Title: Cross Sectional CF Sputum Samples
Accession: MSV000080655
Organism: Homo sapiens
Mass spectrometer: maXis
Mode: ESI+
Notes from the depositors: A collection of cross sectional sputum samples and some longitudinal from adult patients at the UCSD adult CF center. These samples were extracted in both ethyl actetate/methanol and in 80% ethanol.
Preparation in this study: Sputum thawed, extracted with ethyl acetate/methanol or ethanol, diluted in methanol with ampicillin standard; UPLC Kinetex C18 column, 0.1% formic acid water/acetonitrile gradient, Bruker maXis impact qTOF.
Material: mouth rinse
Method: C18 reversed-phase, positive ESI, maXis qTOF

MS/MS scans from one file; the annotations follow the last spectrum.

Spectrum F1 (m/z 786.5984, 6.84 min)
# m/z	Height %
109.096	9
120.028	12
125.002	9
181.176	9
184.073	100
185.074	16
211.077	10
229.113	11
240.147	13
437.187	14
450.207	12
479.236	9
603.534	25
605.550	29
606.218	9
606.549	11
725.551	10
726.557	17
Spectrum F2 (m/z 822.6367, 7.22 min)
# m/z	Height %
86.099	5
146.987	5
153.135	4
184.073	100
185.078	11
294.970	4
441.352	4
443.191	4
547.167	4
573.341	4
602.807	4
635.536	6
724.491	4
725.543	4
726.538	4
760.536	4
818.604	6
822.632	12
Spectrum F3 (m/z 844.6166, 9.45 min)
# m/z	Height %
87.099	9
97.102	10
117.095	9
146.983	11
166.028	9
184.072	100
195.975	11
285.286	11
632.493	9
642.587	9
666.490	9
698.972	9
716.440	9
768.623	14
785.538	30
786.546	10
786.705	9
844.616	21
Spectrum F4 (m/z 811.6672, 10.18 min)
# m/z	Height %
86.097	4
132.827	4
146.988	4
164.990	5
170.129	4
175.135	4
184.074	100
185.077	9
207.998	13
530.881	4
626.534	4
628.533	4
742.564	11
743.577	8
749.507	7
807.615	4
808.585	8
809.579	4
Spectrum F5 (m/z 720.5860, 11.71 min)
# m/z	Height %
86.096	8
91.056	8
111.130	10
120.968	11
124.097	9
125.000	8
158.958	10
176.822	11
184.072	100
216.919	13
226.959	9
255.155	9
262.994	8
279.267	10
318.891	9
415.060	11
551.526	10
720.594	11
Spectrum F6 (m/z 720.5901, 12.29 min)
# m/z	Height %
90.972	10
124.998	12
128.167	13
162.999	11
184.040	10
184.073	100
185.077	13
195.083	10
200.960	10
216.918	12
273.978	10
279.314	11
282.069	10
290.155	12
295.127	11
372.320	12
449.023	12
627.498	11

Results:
F1 (786.5984): Lipid: PC 36:2 (C44H84NO8P, [M+H]+).
Assigned peaks: 211.077 = C14H11O2+ | 603.534 = C39H71O4+ | 605.550 = C39H73O4+ | 725.551 = C42H78O7P+ (C2H7NO lost) | 726.557 = C42H79O7P+•
F2 (822.6367): Lipid PC O-40:5 (C48H88NO7P, [M+H]+); chains and positions are not fixed.
Assigned peaks: 635.536 = C36H76O6P+ | 725.543 = C42H78O7P+ (C6H11N lost) | 822.632 = C48H89NO7P+ precursor
F3 (844.6166): The ion is C48H88NNaO7P+. Class: Glycerophospholipids. This ion alone may not settle the call.
Assigned peaks: 97.102 = C7H13+ | 146.983 = C4H4O4P+ | 666.490 = C38H69NO6P+ | 786.546 = C44H78NNaO7P+ (C4H10 lost) | 844.616 = C48H88NNaO7P+ precursor
F4 (811.6672): Level 3: SM 42:3;O2 | C47H91N2O6P | [M+H]+. Only the total of carbons and double bonds is known.
Assigned peaks: 86.097 = C5H12N+
F5 (720.5860): Lipid: PC O-32:0 (C40H82NO7P, [M+H]+).
Assigned peaks: 86.096 = C5H12N+ | 120.968 = C2H2O4P+ | 125.000 = C2H6O4P+ | 279.267 = C19H35O+ | 720.594 = C40H83NO7P+ precursor
F6 (720.5901): Lipid: PC O-32:0 (C40H82NO7P, [M+H]+).
